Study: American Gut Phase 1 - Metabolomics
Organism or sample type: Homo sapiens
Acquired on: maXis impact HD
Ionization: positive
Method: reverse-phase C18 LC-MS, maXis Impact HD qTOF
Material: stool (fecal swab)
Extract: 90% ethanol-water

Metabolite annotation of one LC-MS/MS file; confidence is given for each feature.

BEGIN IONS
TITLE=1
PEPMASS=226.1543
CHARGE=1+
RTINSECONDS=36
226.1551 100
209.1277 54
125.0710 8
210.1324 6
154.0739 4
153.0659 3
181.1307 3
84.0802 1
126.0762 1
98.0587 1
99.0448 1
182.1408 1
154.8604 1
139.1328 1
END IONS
Likely formula C11H19N3O2 ([M+H]+, ion C11H20N3O2+). Class: Carboxylic acids and derivatives. Estimated probability 0.97.
Structure candidates for C11H19N3O2 [M+H]+, most likely first: NCCCCC1NC(=O)C2CCCN2C1=O: 40%; none of these: 60%
Peaks: 125.0710 C6H9N2O+; 153.0659 C7H9N2O2+ loss of C4H11N; 209.1277 C11H17N2O2+ loss of NH3; 226.1551 C11H20N3O2+ precursor

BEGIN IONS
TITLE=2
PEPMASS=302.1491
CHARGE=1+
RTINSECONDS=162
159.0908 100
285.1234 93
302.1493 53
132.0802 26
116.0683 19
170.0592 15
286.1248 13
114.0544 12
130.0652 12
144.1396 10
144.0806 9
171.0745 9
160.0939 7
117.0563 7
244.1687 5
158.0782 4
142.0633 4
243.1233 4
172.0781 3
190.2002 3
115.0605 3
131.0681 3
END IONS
Level 3: C16H19N3O3 | [M+H]+ | trp-pro or isomer | NC(Cc1c[nH]c2ccccc12)C(=O)N1CCCC1C(=O)O.
Peaks: 132.0802 C9H10N+; 144.0806 C10H10N+; 159.0908 C10H11N2+; 170.0592 C11H8NO+; 285.1234 C16H17N2O3+ loss of NH3; 302.1493 C16H20N3O3+ precursor

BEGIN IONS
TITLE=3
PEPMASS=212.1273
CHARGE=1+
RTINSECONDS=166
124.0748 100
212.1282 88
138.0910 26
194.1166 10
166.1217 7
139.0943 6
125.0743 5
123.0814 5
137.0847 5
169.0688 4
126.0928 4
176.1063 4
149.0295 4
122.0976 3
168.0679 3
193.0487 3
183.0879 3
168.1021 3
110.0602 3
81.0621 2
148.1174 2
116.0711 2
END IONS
Ion formula C11H18NO3+; adduct and structure open. Estimated probability 1.00.
Peaks: 124.0748 C7H10NO+ loss of C4H8O2; 138.0910 C8H12NO+ loss of C3H6O2; 166.1217 C10H16NO+ loss of CH2O2; 194.1166 C11H16NO2+ loss of H2O; 212.1282 C11H18NO3+ precursor

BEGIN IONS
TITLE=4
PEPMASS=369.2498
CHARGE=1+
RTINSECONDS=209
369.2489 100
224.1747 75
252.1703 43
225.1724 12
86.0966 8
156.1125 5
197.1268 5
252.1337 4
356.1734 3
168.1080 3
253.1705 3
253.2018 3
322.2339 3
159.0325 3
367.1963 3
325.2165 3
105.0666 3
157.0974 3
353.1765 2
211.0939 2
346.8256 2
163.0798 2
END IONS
Ion formula C18H33N4O4+; adduct and structure open. This ion alone may not settle the call. Estimated probability 0.97.
Peaks: 86.0966 C5H12N+; 156.1125 C7H14N3O+; 224.1747 C12H22N3O+; 252.1337 C12H18N3O3+; 252.1703 C13H22N3O2+; 369.2489 C18H33N4O4+ precursor

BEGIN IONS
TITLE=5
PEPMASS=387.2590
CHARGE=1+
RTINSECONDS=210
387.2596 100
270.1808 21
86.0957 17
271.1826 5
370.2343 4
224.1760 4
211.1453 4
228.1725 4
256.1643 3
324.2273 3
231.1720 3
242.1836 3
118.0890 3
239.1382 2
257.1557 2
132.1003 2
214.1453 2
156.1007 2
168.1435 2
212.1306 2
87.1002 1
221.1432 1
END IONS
Likely formula C18H34N4O5 ([M+H]+, ion C18H35N4O5+). Estimated probability 0.91.
Peaks: 86.0957 C5H12N+; 156.1007 C8H14NO2+; 239.1382 C12H19N2O3+; 256.1643 C12H22N3O3+; 270.1808 C13H24N3O3+; 324.2273 C17H30N3O3+ loss of CH5NO2; 387.2596 C18H35N4O5+ precursor

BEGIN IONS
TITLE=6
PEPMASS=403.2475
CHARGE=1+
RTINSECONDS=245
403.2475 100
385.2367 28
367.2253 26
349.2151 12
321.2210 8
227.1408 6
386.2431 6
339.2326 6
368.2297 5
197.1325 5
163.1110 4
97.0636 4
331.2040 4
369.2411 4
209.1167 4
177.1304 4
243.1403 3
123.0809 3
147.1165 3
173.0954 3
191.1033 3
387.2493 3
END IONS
Likely formula C24H34O5 ([M+H]+, ion C24H35O5+). Estimated probability 0.94.
Structure candidates for C24H34O5 [M+H]+, most likely first: 7alpha-Hydroxy-3,12-dioxochol-4-en-24-oic Acid, CC(CCC(=O)O)C1CCC2C3C(O)CC4=CC(=O)CCC4(C)C3CC(=O)C12C: 19%; none of these: 81%
Peaks: 97.0636 C6H9O+; 123.0809 C8H11O+; 147.1165 C11H15+; 163.1110 C11H15O+; 173.0954 C12H13O+; 197.1325 C15H17+; 209.1167 C12H17O3+; 321.2210 C23H29O+ loss of CH6O4; 331.2040 C24H27O+ loss of H8O4; 349.2151 C24H29O2+ loss of 3 H2O; 367.2253 C24H31O3+ loss of 2 H2O; 385.2367 C24H33O4+ loss of H2O; 386.2431 C24H34O4+•; 403.2475 C24H35O5+ precursor

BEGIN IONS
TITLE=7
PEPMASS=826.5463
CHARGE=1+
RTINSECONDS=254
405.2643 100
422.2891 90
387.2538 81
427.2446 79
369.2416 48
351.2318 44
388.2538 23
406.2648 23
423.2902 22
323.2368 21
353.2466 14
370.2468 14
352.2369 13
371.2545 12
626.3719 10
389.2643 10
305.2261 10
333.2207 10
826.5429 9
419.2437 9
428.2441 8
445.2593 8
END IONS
Ion formula C48H76NO10+; adduct and structure open. This ion alone may not settle the call. Estimated probability 0.92.
Peaks: 305.2261 C23H29+; 323.2368 C23H31O+; 333.2207 C24H29O+; 351.2318 C24H31O2+; 353.2466 C24H33O2+; 369.2416 C24H33O3+; 387.2538 C27H33NO+•; 405.2643 C27H35NO2+•; 422.2891 C24H40NO5+; 427.2446 C26H35O5+; 826.5429 C48H76NO10+ precursor

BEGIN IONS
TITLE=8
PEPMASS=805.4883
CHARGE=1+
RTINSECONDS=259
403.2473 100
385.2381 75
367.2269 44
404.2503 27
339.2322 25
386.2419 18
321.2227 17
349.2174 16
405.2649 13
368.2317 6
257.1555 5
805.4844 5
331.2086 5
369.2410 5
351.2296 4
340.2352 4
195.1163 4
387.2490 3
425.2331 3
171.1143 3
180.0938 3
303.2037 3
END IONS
Ion formula C48H69O10+; adduct and structure open. This ion alone may not settle the call. Estimated probability 0.98.
Peaks: 339.2322 C23H31O2+; 351.2296 C24H31O2+; 367.2269 C24H31O3+; 369.2410 C24H33O3+; 403.2473 C24H35O5+; 805.4844 C48H69O10+ precursor

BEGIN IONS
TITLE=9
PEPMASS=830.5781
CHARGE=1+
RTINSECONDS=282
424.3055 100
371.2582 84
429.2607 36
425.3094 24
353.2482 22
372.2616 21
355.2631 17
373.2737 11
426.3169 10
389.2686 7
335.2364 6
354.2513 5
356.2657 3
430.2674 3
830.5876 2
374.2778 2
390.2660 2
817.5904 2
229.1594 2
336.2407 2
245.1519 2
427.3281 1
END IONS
Ion formula C48H80NO10+; adduct and structure open. This ion alone may not settle the call. Estimated probability 0.93.
Peaks: 335.2364 C24H31O+; 355.2631 C24H35O2+; 371.2582 C24H35O3+; 373.2737 C24H37O3+; 389.2686 C24H37O4+; 424.3055 C24H42NO5+; 429.2607 C26H37O5+

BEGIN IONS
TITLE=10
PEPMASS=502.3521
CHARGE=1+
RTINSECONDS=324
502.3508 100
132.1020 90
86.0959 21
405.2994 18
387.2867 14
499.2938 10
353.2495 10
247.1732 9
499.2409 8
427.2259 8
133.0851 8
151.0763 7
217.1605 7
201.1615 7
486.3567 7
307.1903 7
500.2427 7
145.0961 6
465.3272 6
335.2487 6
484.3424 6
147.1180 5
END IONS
Ion formula C30H48NO5+; adduct and structure open. Estimated probability 0.92.
Peaks: 86.0959 C5H12N+; 132.1020 C6H14NO2+; 307.1903 C18H27O4+; 387.2867 C25H39O3+; 405.2994 C25H41O4+ loss of C5H7NO; 484.3424 C30H46NO4+ loss of H2O; 502.3508 C30H48NO5+ precursor

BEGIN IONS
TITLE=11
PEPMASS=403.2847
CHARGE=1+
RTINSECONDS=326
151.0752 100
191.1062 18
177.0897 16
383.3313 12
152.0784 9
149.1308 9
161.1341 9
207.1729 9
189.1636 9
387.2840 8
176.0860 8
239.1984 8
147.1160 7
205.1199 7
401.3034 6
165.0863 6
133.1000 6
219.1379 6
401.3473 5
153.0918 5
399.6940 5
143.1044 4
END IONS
Ion formula C25H39O4+; adduct and structure open. Estimated probability 0.94.
Peaks: 133.1000 C10H13+; 147.1160 C11H15+; 151.0752 C9H11O2+; 177.0897 C11H13O2+; 189.1636 C14H21+; 191.1062 C12H15O2+; 207.1729 C14H23O+; 219.1379 C14H19O2+

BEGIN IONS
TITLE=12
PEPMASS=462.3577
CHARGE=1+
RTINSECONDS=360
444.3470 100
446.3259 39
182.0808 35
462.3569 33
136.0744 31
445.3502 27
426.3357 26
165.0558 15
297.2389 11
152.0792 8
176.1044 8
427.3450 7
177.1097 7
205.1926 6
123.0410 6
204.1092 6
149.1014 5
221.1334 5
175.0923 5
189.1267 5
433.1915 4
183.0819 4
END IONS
Ion formula C28H48NO4+; adduct and structure open. Estimated probability 0.96.
Peaks: 136.0744 C8H10NO+; 165.0558 C12H7N+•; 182.0808 C9H12NO3+; 189.1267 C13H17O+; 426.3357 C28H44NO2+ loss of 2 H2O; 444.3470 C28H46NO3+ loss of H2O; 446.3259 C27H44NO4+ loss of CH4; 462.3569 C28H48NO4+ precursor

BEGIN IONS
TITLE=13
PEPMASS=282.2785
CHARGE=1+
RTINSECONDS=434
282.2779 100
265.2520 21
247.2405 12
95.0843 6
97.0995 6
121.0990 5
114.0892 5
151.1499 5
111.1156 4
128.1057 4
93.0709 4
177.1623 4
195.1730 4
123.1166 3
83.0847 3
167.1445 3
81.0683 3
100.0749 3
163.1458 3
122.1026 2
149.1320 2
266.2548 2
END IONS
Ion formula C18H36NO+; adduct and structure open. Estimated probability 1.00.
Peaks: 83.0847 C6H11+; 95.0843 C7H11+; 100.0749 C5H10NO+; 111.1156 C8H15+; 123.1166 C9H15+; 128.1057 C7H14NO+; 149.1320 C11H17+; 195.1730 C13H23O+ loss of C5H13N; 247.2405 C18H31+ loss of H2O + NH3; 265.2520 C18H33O+ loss of NH3; 282.2779 C18H36NO+ precursor

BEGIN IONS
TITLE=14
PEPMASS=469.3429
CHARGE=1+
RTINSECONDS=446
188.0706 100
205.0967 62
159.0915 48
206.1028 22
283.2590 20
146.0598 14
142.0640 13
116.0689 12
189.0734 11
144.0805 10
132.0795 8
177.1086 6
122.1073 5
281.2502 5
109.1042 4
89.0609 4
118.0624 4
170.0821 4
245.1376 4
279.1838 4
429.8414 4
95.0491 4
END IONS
Likely formula C29H44N2O3 ([M+H]+, ion C29H45N2O3+). Estimated probability 0.92.
Peaks: 132.0795 C9H10N+; 142.0640 C10H8N+; 144.0805 C10H10N+; 146.0598 C9H8NO+; 159.0915 C10H11N2+; 188.0706 C11H10NO2+; 205.0967 C11H13N2O2+; 279.1838 C19H23N2+

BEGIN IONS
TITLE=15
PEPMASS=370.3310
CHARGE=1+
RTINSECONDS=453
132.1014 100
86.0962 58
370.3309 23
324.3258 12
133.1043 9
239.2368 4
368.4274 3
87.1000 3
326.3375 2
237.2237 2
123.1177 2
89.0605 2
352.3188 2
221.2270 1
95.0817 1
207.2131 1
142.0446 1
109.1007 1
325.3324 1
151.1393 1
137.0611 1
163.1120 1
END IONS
C22H43NO3, seen as [M+H]+. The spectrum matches Leu-C16:0, CCCCCCCCCCCCCCCC(=O)NC(CC(C)C)C(=O)O (MSI level 2). Chain, branch and double-bond positions are not determined.
Peaks: 86.0962 C5H12N+; 109.1007 C8H13+; 132.1014 C6H14NO2+; 239.2368 C16H31O+; 324.3258 C21H42NO+ loss of CH2O2; 352.3188 C22H42NO2+ loss of H2O; 370.3309 C22H44NO3+ precursor

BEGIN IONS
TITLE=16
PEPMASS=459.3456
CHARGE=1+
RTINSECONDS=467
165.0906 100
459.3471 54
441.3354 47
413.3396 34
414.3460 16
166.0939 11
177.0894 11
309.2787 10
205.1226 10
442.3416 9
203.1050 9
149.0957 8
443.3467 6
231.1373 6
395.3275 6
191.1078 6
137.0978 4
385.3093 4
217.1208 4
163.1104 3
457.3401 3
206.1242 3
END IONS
Ion formula C29H47O4+; adduct and structure open. Estimated probability 0.99.
Peaks: 149.0957 C10H13O+; 165.0906 C10H13O2+; 177.0894 C11H13O2+; 203.1050 C13H15O2+; 205.1226 C13H17O2+; 231.1373 C15H19O2+; 309.2787 C20H37O2+; 413.3396 C28H45O2+ loss of CH2O2; 414.3460 C28H46O2+•; 441.3354 C29H45O3+ loss of H2O
